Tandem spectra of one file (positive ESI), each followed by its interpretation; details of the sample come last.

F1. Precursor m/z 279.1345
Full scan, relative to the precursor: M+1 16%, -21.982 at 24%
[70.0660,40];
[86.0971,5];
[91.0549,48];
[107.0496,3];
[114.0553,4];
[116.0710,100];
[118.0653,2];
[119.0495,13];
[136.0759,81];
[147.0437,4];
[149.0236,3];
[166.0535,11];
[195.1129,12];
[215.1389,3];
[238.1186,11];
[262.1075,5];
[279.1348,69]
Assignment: [M+H]+, C14H18N2O4, NC(Cc1ccc(O)cc1)C(=O)N1CCCC1C(=O)O, tyrosyl-proline [level 2] Isomers are not excluded. Eluted at 5.4 min.
Peaks:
  279.1348 precursor
  262.1075 C14H16NO4+ loss of NH3
  147.0437 C9H7O2+
  136.0759 C8H10NO+ tyrosine immonium
  119.0495 C8H7O+
  118.0653 C8H8N+
  116.0710 C5H10NO2+ from *N1CCCC1C(=O)O
  114.0553 C5H8NO2+ from *N1CCCC1C(=O)O
  91.0549 C7H7+ benzyl/tropylium
  70.0660 C4H8N+ pyrrolinium (proline/pyrrolidine immonium)

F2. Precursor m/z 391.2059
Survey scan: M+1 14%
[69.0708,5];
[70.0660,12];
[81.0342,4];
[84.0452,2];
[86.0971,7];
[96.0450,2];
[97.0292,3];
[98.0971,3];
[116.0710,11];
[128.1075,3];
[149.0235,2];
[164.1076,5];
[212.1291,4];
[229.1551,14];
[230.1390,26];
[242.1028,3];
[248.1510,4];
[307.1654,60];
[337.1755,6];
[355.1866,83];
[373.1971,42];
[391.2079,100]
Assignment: Likely formula C17H30N2O8 ([M+H]+, ion C17H31N2O8+). Eluted at 5.6 min.
Peaks:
  391.2079 precursor
  373.1971 C17H29N2O7+ loss of H2O
  355.1866 C17H27N2O6+ loss of 2 H2O
  337.1755 C17H25N2O5+ loss of 3 H2O
  307.1654 C16H23N2O4+ loss of CH8O4
  248.1510 C11H22NO5+
  230.1390 C11H20NO4+
  229.1551 C11H21N2O3+
  212.1291 C11H18NO3+
  164.1076 C10H14NO+
  116.0710 C5H10NO2+
  86.0971 C5H12N+
  81.0342 C5H5O+
  70.0660 C4H8N+
  69.0708 C5H9+
Possible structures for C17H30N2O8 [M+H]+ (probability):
  15% CC(C)CC(NCC(=O)C(O)C(O)C(O)CO)C(=O)N1CCCC1C(=O)O (in silico)
  85% not listed

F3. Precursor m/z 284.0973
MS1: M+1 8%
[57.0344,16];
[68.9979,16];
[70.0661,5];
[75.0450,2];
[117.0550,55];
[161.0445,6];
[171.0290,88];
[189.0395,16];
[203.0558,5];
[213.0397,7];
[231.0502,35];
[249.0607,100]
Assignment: Likely formula C9H14O9 ([M+NH4]+, ion C9H18NO9+). Eluted at 5.6 min.
Peaks:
  249.0607 C9H13O8+ loss of H2O + NH3
  231.0502 C9H11O7+ loss of 2 H2O + NH3
  213.0397 C9H9O6+ loss of H9NO3
  203.0558 C8H11O6+ loss of CH7NO3
  189.0395 C7H9O6+ loss of C2H9NO3
  171.0290 C7H7O5+
  161.0445 C6H9O5+
  117.0550 C5H9O3+
  68.9979 C3HO2+
  57.0344 C3H5O+

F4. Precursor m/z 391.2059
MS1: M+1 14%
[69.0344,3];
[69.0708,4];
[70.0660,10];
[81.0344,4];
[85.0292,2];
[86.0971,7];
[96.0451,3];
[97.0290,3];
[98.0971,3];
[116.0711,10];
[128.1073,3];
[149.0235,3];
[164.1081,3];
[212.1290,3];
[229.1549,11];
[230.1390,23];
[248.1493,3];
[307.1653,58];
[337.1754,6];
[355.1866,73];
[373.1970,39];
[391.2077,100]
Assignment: Likely formula C17H30N2O8 ([M+H]+, ion C17H31N2O8+). Eluted at 5.6 min.
Peaks:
  391.2077 precursor
  373.1970 C17H29N2O7+ loss of H2O
  355.1866 C17H27N2O6+ loss of 2 H2O
  337.1754 C17H25N2O5+ loss of 3 H2O
  307.1653 C16H23N2O4+ loss of CH8O4
  248.1493 C11H22NO5+
  230.1390 C11H20NO4+
  229.1549 C11H21N2O3+
  212.1290 C11H18NO3+
  164.1081 C10H14NO+
  149.0235 C8H5O3+
  116.0711 C5H10NO2+
  98.0971 C6H12N+
  96.0451 C5H6NO+
  86.0971 C5H12N+
  81.0344 C5H5O+
  70.0660 C4H8N+
  69.0708 C5H9+
Possible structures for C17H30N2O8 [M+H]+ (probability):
  15% CC(C)CC(NCC(=O)C(O)C(O)C(O)CO)C(=O)N1CCCC1C(=O)O (in silico)
  85% not listed

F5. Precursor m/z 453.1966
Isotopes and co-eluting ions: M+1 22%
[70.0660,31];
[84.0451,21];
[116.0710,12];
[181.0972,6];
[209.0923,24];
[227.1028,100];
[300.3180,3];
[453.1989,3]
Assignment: Ion formula C20H29N4O8+; adduct and structure open. Eluted at 5.7 min.
Peaks:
  453.1989 precursor
  227.1028 C10H15N2O4+
  209.0923 C10H13N2O3+
  181.0972 C9H13N2O2+
  116.0710 C5H10NO2+
  84.0451 C4H6NO+
  70.0660 C4H8N+

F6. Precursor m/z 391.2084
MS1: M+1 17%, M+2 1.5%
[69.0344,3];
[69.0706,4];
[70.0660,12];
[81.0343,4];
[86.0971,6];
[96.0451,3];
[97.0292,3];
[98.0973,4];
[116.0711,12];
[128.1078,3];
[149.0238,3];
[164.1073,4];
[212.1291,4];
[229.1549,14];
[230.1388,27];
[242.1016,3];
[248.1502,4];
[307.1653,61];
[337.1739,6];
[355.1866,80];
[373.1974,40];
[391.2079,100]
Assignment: Likely formula C17H30N2O8 ([M+H]+, ion C17H31N2O8+). Likely class: Carboxylic acids and derivatives. Eluted at 5.7 min.
Peaks:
  391.2079 precursor
  373.1974 C17H29N2O7+ loss of H2O
  355.1866 C17H27N2O6+ loss of 2 H2O
  307.1653 C16H23N2O4+ loss of CH8O4
  248.1502 C11H22NO5+
  230.1388 C11H20NO4+
  229.1549 C11H21N2O3+
  212.1291 C11H18NO3+
  164.1073 C10H14NO+
  116.0711 C5H10NO2+
  98.0973 C6H12N+
  86.0971 C5H12N+
  81.0343 C5H5O+
  70.0660 C4H8N+
  69.0706 C5H9+
Possible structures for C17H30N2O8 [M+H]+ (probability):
  15% CC(C)CC(NCC(=O)C(O)C(O)C(O)CO)C(=O)N1CCCC1C(=O)O (in silico)
  85% not listed

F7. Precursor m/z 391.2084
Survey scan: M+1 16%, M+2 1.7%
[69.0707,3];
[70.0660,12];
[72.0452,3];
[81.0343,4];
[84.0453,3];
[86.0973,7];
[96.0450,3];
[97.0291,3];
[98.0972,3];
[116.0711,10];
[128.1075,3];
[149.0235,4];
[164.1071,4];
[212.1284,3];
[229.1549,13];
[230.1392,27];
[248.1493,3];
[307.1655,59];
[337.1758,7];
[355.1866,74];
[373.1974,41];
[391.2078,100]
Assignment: Likely formula C17H30N2O8 ([M+H]+, ion C17H31N2O8+). Eluted at 5.7 min.
Peaks:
  391.2078 precursor
  373.1974 C17H29N2O7+ loss of H2O
  355.1866 C17H27N2O6+ loss of 2 H2O
  337.1758 C17H25N2O5+ loss of 3 H2O
  307.1655 C16H23N2O4+ loss of CH8O4
  230.1392 C11H20NO4+
  229.1549 C11H21N2O3+
  164.1071 C10H14NO+
  149.0235 C8H5O3+
  128.1075 C7H14NO+
  116.0711 C5H10NO2+
  98.0972 C6H12N+
  86.0973 C5H12N+
  84.0453 C4H6NO+
  81.0343 C5H5O+
  70.0660 C4H8N+
  69.0707 C5H9+
Possible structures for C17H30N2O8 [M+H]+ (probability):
  15% CC(C)CC(NCC(=O)C(O)C(O)C(O)CO)C(=O)N1CCCC1C(=O)O (in silico)
  85% not listed

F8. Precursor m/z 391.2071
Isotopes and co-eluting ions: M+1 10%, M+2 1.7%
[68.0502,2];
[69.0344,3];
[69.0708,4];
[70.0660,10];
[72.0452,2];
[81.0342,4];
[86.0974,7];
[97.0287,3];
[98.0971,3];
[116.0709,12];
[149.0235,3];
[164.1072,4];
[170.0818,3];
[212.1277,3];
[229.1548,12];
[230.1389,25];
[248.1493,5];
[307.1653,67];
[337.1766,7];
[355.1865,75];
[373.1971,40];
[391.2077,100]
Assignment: Likely formula C17H30N2O8 ([M+H]+, ion C17H31N2O8+). Eluted at 5.8 min.
Peaks:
  391.2077 precursor
  373.1971 C17H29N2O7+ loss of H2O
  355.1865 C17H27N2O6+ loss of 2 H2O
  337.1766 C17H25N2O5+ loss of 3 H2O
  307.1653 C16H23N2O4+ loss of CH8O4
  248.1493 C11H22NO5+
  230.1389 C11H20NO4+
  229.1548 C11H21N2O3+
  212.1277 C11H18NO3+
  164.1072 C10H14NO+
  149.0235 C8H5O3+
  116.0709 C5H10NO2+
  97.0287 C5H5O2+
  86.0974 C5H12N+
  81.0342 C5H5O+
  70.0660 C4H8N+
  69.0708 C5H9+
Possible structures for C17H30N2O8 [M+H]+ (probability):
  15% CC(C)CC(NCC(=O)C(O)C(O)C(O)CO)C(=O)N1CCCC1C(=O)O (in silico)
  85% not listed

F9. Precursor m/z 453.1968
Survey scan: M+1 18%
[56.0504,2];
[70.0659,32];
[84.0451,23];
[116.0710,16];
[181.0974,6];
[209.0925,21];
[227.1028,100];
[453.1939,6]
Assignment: Ion formula C20H29N4O8+; adduct and structure open. Eluted at 5.8 min.
Peaks:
  453.1939 precursor
  227.1028 C10H15N2O4+
  209.0925 C10H13N2O3+
  181.0974 C9H13N2O2+
  116.0710 C5H10NO2+
  84.0451 C4H6NO+
  70.0659 C4H8N+

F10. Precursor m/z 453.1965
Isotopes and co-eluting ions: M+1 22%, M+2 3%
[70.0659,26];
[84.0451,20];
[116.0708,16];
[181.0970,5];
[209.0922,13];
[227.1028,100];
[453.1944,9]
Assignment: Ion formula C20H29N4O8+; adduct and structure open. Eluted at 5.9 min.
Peaks:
  453.1944 precursor
  227.1028 C10H15N2O4+
  209.0922 C10H13N2O3+
  181.0970 C9H13N2O2+
  116.0708 C5H10NO2+
  84.0451 C4H6NO+
  70.0659 C4H8N+

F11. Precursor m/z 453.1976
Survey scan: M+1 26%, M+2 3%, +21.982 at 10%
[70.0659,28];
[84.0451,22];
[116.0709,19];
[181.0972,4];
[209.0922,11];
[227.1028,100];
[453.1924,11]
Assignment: Ion formula C20H29N4O8+; adduct and structure open. Eluted at 5.9 min.
Peaks:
  227.1028 C10H15N2O4+
  209.0922 C10H13N2O3+
  116.0709 C5H10NO2+
  84.0451 C4H6NO+
  70.0659 C4H8N+

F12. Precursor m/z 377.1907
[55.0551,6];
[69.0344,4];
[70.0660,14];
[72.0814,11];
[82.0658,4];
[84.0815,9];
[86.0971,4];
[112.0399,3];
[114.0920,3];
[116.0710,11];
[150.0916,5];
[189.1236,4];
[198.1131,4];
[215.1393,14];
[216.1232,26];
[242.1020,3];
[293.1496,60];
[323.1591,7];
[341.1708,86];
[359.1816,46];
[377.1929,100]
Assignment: Likely formula C16H28N2O8 ([M+H]+, ion C16H29N2O8+). Eluted at 6.0 min.
Peaks:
  377.1929 precursor
  359.1816 C16H27N2O7+ loss of H2O
  341.1708 C16H25N2O6+ loss of 2 H2O
  293.1496 C15H21N2O4+ loss of CH8O4
  216.1232 C10H18NO4+
  215.1393 C10H19N2O3+
  198.1131 C10H16NO3+
  189.1236 C8H17N2O3+
  150.0916 C9H12NO+
  116.0710 C5H10NO2+
  114.0920 C6H12NO+
  86.0971 C5H12N+
  84.0815 C5H10N+
  82.0658 C5H8N+
  72.0814 C4H10N+
  70.0660 C4H8N+
  69.0344 C4H5O+
  55.0551 C4H7+
Possible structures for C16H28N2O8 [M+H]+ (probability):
  9% CC(C)C(NCC(=O)C(O)C(O)C(O)CO)C(=O)N1CCCC1C(=O)O (in silico)
  5% CC(C)C(NCC1(O)OC(CO)C(O)C1O)C(=O)N1CCCC1C(=O)O (in silico)
  86% not listed

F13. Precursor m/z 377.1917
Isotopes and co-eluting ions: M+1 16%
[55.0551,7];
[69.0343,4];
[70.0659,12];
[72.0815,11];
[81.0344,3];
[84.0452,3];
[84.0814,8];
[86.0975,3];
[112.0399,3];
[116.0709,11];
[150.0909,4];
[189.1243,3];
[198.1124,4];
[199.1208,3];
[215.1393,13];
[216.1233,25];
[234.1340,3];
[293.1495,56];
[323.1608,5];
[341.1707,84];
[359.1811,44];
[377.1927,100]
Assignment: Likely formula C16H28N2O8 ([M+H]+, ion C16H29N2O8+). Eluted at 6.1 min.
Peaks:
  377.1927 precursor
  359.1811 C16H27N2O7+ loss of H2O
  341.1707 C16H25N2O6+ loss of 2 H2O
  323.1608 C16H23N2O5+ loss of 3 H2O
  293.1495 C15H21N2O4+ loss of CH8O4
  216.1233 C10H18NO4+
  215.1393 C10H19N2O3+
  198.1124 C10H16NO3+
  150.0909 C9H12NO+
  116.0709 C5H10NO2+
  84.0814 C5H10N+
  72.0815 C4H10N+
  70.0659 C4H8N+
  69.0343 C4H5O+
  55.0551 C4H7+
Possible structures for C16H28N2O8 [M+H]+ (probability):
  9% CC(C)C(NCC(=O)C(O)C(O)C(O)CO)C(=O)N1CCCC1C(=O)O (in silico)
  5% CC(C)C(NCC1(O)OC(CO)C(O)C1O)C(=O)N1CCCC1C(=O)O (in silico)
  86% not listed

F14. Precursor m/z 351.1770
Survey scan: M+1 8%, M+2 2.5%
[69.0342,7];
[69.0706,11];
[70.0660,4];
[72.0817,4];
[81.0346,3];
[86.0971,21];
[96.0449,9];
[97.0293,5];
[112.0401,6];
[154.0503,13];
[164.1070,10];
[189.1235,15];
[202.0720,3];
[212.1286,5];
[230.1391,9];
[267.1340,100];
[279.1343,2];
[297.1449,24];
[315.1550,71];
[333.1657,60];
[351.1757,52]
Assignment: Likely formula C14H26N2O8 ([M+H]+, ion C14H27N2O8+). Eluted at 6.2 min.
Peaks:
  351.1757 precursor
  333.1657 C14H25N2O7+ loss of H2O
  315.1550 C14H23N2O6+ loss of 2 H2O
  297.1449 C14H21N2O5+ loss of 3 H2O
  267.1340 C13H19N2O4+ loss of CH8O4
  230.1391 C11H20NO4+
  212.1286 C11H18NO3+
  189.1235 C8H17N2O3+
  164.1070 C10H14NO+
  154.0503 C7H8NO3+
  112.0401 C5H6NO2+
  97.0293 C5H5O2+
  96.0449 C5H6NO+
  86.0971 C5H12N+
  69.0706 C5H9+
  69.0342 C4H5O+
Possible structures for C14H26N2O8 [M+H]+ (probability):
  9% CC(C)CC(NC(=O)CNCC(=O)C(O)C(O)C(O)CO)C(=O)O (in silico)
  8% CC(C)CC(NC(=O)CNC(C=O)C(O)C(O)C(O)CO)C(=O)O (in silico)
  83% not listed

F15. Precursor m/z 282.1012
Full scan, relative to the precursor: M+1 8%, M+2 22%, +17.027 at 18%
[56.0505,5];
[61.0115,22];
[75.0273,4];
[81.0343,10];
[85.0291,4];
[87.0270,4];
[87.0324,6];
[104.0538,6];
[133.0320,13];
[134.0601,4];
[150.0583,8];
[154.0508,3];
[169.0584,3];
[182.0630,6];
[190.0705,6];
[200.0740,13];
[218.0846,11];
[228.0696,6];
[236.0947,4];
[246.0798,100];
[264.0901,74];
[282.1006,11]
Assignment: Likely formula C10H19NO6S ([M+H]+, ion C10H20NO6S+). Likely class: Carboxylic acids and derivatives. Eluted at 6.3 min.
Peaks:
  282.1006 precursor
  264.0901 C10H18NO5S+ loss of H2O
  246.0798 C10H16NO4S+ loss of 2 H2O
  228.0696 C10H14NO3S+ loss of 3 H2O
  218.0846 C9H16NO3S+ loss of CH2O2 + H2O
  200.0740 C9H14NO2S+ loss of CH6O4
  190.0705 C7H12NO5+ loss of C3H8OS
  182.0630 C9H12NOS+
  150.0583 C5H12NO2S+
  133.0320 C5H9O2S+
  104.0538 C4H10NS+
  87.0270 C4H7S+
  81.0343 C5H5O+
  61.0115 C2H5S+
  56.0505 C3H6N+
Possible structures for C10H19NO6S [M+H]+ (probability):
  6% CSCCC(NC(=O)C(O)CC(O)CO)C(=O)O (in silico)
  5% CSCCC(NCC(=O)C(O)C(O)CO)C(=O)O
  89% not listed

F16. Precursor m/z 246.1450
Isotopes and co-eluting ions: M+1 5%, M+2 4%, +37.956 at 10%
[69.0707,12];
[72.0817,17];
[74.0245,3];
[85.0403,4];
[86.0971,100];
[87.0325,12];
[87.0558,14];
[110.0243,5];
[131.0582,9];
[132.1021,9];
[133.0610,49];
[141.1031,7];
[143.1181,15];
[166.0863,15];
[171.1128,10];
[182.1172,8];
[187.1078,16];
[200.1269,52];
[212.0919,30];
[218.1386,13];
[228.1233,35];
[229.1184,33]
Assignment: Likely formula C10H19N3O4 ([M+H]+, ion C10H20N3O4+). Eluted at 6.4 min.
Peaks:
  229.1184 C10H17N2O4+ loss of NH3
  187.1078 C8H15N2O3+ loss of C2H5NO
  171.1128 C8H15N2O2+ loss of C2H5NO2
  166.0863 C9H12NO2+ loss of CH8N2O2
  143.1181 C7H15N2O+
  141.1031 C7H13N2O+
  133.0610 C4H9N2O3+
  132.1021 C6H14NO2+
  110.0243 C5H4NO2+
  87.0558 C3H7N2O+
  86.0971 C5H12N+
  85.0403 C3H5N2O+
  72.0817 C4H10N+
  69.0707 C5H9+

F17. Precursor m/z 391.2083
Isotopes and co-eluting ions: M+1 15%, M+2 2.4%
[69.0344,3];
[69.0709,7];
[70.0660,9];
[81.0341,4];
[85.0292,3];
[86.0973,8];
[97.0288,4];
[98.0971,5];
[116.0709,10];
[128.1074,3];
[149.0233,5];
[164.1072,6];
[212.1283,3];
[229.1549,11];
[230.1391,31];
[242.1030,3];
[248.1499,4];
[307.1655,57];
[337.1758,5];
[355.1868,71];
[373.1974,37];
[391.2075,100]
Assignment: Likely formula C17H30N2O8 ([M+H]+, ion C17H31N2O8+). Eluted at 6.5 min.
Peaks:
  391.2075 precursor
  373.1974 C17H29N2O7+ loss of H2O
  355.1868 C17H27N2O6+ loss of 2 H2O
  337.1758 C17H25N2O5+ loss of 3 H2O
  307.1655 C16H23N2O4+ loss of CH8O4
  248.1499 C11H22NO5+
  230.1391 C11H20NO4+
  229.1549 C11H21N2O3+
  212.1283 C11H18NO3+
  164.1072 C10H14NO+
  149.0233 C8H5O3+
  128.1074 C7H14NO+
  116.0709 C5H10NO2+
  98.0971 C6H12N+
  97.0288 C5H5O2+
  86.0973 C5H12N+
  81.0341 C5H5O+
  70.0660 C4H8N+
  69.0709 C5H9+
Possible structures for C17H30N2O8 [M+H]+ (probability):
  15% CC(C)CC(NCC(=O)C(O)C(O)C(O)CO)C(=O)N1CCCC1C(=O)O (in silico)
  85% not listed

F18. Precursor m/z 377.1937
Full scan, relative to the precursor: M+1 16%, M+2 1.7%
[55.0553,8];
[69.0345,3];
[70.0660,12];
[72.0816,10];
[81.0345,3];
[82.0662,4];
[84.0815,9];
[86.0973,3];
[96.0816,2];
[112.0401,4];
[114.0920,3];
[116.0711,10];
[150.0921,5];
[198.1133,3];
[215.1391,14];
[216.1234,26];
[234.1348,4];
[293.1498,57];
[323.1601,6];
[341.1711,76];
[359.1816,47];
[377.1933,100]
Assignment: Likely formula C16H28N2O8 ([M+H]+, ion C16H29N2O8+). Likely class: Carboxylic acids and derivatives. Eluted at 6.5 min.
Peaks:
  377.1933 precursor
  359.1816 C16H27N2O7+ loss of H2O
  341.1711 C16H25N2O6+ loss of 2 H2O
  323.1601 C16H23N2O5+ loss of 3 H2O
  293.1498 C15H21N2O4+ loss of CH8O4
  234.1348 C10H20NO5+
  216.1234 C10H18NO4+
  215.1391 C10H19N2O3+
  198.1133 C10H16NO3+
  150.0921 C9H12NO+
  116.0711 C5H10NO2+
  112.0401 C5H6NO2+
  84.0815 C5H10N+
  82.0662 C5H8N+
  72.0816 C4H10N+
  70.0660 C4H8N+
  69.0345 C4H5O+
  55.0553 C4H7+
Possible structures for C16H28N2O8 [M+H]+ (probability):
  9% CC(C)C(NCC(=O)C(O)C(O)C(O)CO)C(=O)N1CCCC1C(=O)O (in silico)
  5% CC(C)C(NCC1(O)OC(CO)C(O)C1O)C(=O)N1CCCC1C(=O)O (in silico)
  86% not listed

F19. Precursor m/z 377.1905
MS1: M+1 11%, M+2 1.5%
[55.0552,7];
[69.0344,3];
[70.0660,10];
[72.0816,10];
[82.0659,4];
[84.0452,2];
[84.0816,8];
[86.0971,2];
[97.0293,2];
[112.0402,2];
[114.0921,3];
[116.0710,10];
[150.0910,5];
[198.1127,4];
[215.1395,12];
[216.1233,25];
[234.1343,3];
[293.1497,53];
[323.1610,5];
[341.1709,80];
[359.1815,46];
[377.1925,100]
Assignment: Likely formula C16H28N2O8 ([M+H]+, ion C16H29N2O8+). Eluted at 6.6 min.
Peaks:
  377.1925 precursor
  359.1815 C16H27N2O7+ loss of H2O
  341.1709 C16H25N2O6+ loss of 2 H2O
  323.1610 C16H23N2O5+ loss of 3 H2O
  293.1497 C15H21N2O4+ loss of CH8O4
  216.1233 C10H18NO4+
  215.1395 C10H19N2O3+
  198.1127 C10H16NO3+
  150.0910 C9H12NO+
  116.0710 C5H10NO2+
  114.0921 C6H12NO+
  84.0816 C5H10N+
  82.0659 C5H8N+
  72.0816 C4H10N+
  70.0660 C4H8N+
  55.0552 C4H7+
Possible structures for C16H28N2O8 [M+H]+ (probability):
  9% CC(C)C(NCC(=O)C(O)C(O)C(O)CO)C(=O)N1CCCC1C(=O)O (in silico)
  5% CC(C)C(NCC1(O)OC(CO)C(O)C1O)C(=O)N1CCCC1C(=O)O (in silico)
  86% not listed

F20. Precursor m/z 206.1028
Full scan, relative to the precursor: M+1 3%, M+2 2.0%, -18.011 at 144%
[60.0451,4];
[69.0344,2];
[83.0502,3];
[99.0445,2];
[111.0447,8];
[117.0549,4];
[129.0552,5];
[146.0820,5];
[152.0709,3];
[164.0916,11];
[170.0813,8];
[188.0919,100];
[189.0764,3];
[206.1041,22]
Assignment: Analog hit: swainsonine | OC1CN2CCCC(O)C2C1O | [M+H]+ | delta +31.9898 | +O2. So [M+H]+ of C8H15NO5. Suggests two more oxygens. The formula is firmer than the structure. Eluted at 6.6 min.
Peaks:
  206.1041 precursor
  188.0919 C8H14NO4+ loss of H2O
  170.0813 C8H12NO3+ loss of 2 H2O
  152.0709 C8H10NO2+ loss of 3 H2O
  129.0552 C6H9O3+ loss of C2H7NO2
  111.0447 C6H7O2+ loss of C2H9NO3
  99.0445 C5H7O2+
  69.0344 C4H5O+
  60.0451 C2H6NO+

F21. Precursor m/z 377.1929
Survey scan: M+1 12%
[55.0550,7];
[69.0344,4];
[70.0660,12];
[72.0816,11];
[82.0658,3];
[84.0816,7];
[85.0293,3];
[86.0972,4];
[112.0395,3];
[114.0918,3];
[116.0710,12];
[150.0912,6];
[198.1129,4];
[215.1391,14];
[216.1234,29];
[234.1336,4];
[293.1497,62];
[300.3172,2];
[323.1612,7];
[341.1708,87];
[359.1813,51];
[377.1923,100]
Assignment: Likely formula C16H28N2O8 ([M+H]+, ion C16H29N2O8+). Eluted at 6.6 min.
Peaks:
  377.1923 precursor
  359.1813 C16H27N2O7+ loss of H2O
  341.1708 C16H25N2O6+ loss of 2 H2O
  323.1612 C16H23N2O5+ loss of 3 H2O
  293.1497 C15H21N2O4+ loss of CH8O4
  234.1336 C10H20NO5+
  216.1234 C10H18NO4+
  215.1391 C10H19N2O3+
  198.1129 C10H16NO3+
  150.0912 C9H12NO+
  116.0710 C5H10NO2+
  86.0972 C5H12N+
  84.0816 C5H10N+
  72.0816 C4H10N+
  70.0660 C4H8N+
  69.0344 C4H5O+
  55.0550 C4H7+
Possible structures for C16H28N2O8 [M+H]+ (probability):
  9% CC(C)C(NCC(=O)C(O)C(O)C(O)CO)C(=O)N1CCCC1C(=O)O (in silico)
  5% CC(C)C(NCC1(O)OC(CO)C(O)C1O)C(=O)N1CCCC1C(=O)O (in silico)
  86% not listed

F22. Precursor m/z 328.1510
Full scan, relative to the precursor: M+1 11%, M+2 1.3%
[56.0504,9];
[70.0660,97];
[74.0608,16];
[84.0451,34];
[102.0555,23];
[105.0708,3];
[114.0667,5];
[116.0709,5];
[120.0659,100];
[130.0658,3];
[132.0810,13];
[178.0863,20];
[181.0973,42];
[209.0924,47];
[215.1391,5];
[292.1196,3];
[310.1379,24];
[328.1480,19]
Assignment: Likely formula C14H21N3O6 ([M+H]+, ion C14H22N3O6+). Eluted at 6.7 min.
Peaks:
  328.1480 precursor
  215.1391 C10H19N2O3+
  209.0924 C10H13N2O3+
  181.0973 C9H13N2O2+
  178.0863 C10H12NO2+
  132.0810 C9H10N+
  120.0659 C4H10NO3+
  116.0709 C5H10NO2+
  114.0667 C4H8N3O+
  102.0555 C4H8NO2+
  84.0451 C4H6NO+
  74.0608 C3H8NO+
  70.0660 C4H8N+
  56.0504 C3H6N+

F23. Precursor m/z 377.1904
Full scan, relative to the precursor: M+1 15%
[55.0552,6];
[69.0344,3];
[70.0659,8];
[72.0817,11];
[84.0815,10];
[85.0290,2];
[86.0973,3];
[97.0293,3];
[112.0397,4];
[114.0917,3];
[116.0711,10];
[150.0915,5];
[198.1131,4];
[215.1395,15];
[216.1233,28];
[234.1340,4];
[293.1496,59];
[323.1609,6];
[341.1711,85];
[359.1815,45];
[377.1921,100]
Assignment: Likely formula C16H28N2O8 ([M+H]+, ion C16H29N2O8+). Eluted at 6.8 min.
Peaks:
  377.1921 precursor
  359.1815 C16H27N2O7+ loss of H2O
  341.1711 C16H25N2O6+ loss of 2 H2O
  323.1609 C16H23N2O5+ loss of 3 H2O
  293.1496 C15H21N2O4+ loss of CH8O4
  234.1340 C10H20NO5+
  216.1233 C10H18NO4+
  215.1395 C10H19N2O3+
  198.1131 C10H16NO3+
  150.0915 C9H12NO+
  116.0711 C5H10NO2+
  112.0397 C5H6NO2+
  84.0815 C5H10N+
  72.0817 C4H10N+
  70.0659 C4H8N+
  55.0552 C4H7+
Possible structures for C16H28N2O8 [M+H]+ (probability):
  9% CC(C)C(NCC(=O)C(O)C(O)C(O)CO)C(=O)N1CCCC1C(=O)O (in silico)
  5% CC(C)C(NCC1(O)OC(CO)C(O)C1O)C(=O)N1CCCC1C(=O)O (in silico)
  86% not listed

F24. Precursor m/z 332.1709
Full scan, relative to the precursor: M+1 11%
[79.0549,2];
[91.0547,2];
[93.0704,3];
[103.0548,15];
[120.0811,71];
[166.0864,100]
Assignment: Formula only (level 4): ion C15H26NO7+; adduct uncertain. Eluted at 7.1 min.
Peaks:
  166.0864 C9H12NO2+
  103.0548 C8H7+

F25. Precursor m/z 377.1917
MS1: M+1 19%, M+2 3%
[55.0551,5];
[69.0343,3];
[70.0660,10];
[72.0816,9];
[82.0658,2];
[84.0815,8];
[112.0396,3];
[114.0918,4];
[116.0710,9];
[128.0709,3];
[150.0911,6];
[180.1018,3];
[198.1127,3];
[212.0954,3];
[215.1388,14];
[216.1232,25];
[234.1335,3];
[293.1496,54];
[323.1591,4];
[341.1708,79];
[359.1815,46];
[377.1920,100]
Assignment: Likely formula C16H28N2O8 ([M+H]+, ion C16H29N2O8+). Likely class: Carboxylic acids and derivatives. Eluted at 7.1 min.
Peaks:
  377.1920 precursor
  359.1815 C16H27N2O7+ loss of H2O
  341.1708 C16H25N2O6+ loss of 2 H2O
  323.1591 C16H23N2O5+ loss of 3 H2O
  293.1496 C15H21N2O4+ loss of CH8O4
  234.1335 C10H20NO5+
  216.1232 C10H18NO4+
  215.1388 C10H19N2O3+
  198.1127 C10H16NO3+
  150.0911 C9H12NO+
  116.0710 C5H10NO2+
  114.0918 C6H12NO+
  84.0815 C5H10N+
  72.0816 C4H10N+
  70.0660 C4H8N+
  55.0551 C4H7+
Possible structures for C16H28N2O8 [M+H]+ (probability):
  9% CC(C)C(NCC(=O)C(O)C(O)C(O)CO)C(=O)N1CCCC1C(=O)O (in silico)
  5% CC(C)C(NCC1(O)OC(CO)C(O)C1O)C(=O)N1CCCC1C(=O)O (in silico)
  86% not listed

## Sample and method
Organism or sample type: Homo sapiens
Instrument: Thermo Q Exactive HF hybrid Orbitrap
Study design: Global polar stool metabolomics in children at high risk of peanut allergy, comparing those who developed peanut allergy with those who stayed tolerant. Stool was sampled in infancy and again in mid-childhood from the same children.
Preparation in this study: Stool polar metabolite extraction at 10 mg/mL; HILIC (SeQuant ZIC-pHILIC) LC-MS/MS on Thermo Q Exactive HF with data-dependent acquisition.
Sample metadata: clinical group: peanut allergic; material: feces; time: infancy; chromatography: HILIC; SeQuant ZIC-pHILIC (150 x 2.1 mm,5um)
Study: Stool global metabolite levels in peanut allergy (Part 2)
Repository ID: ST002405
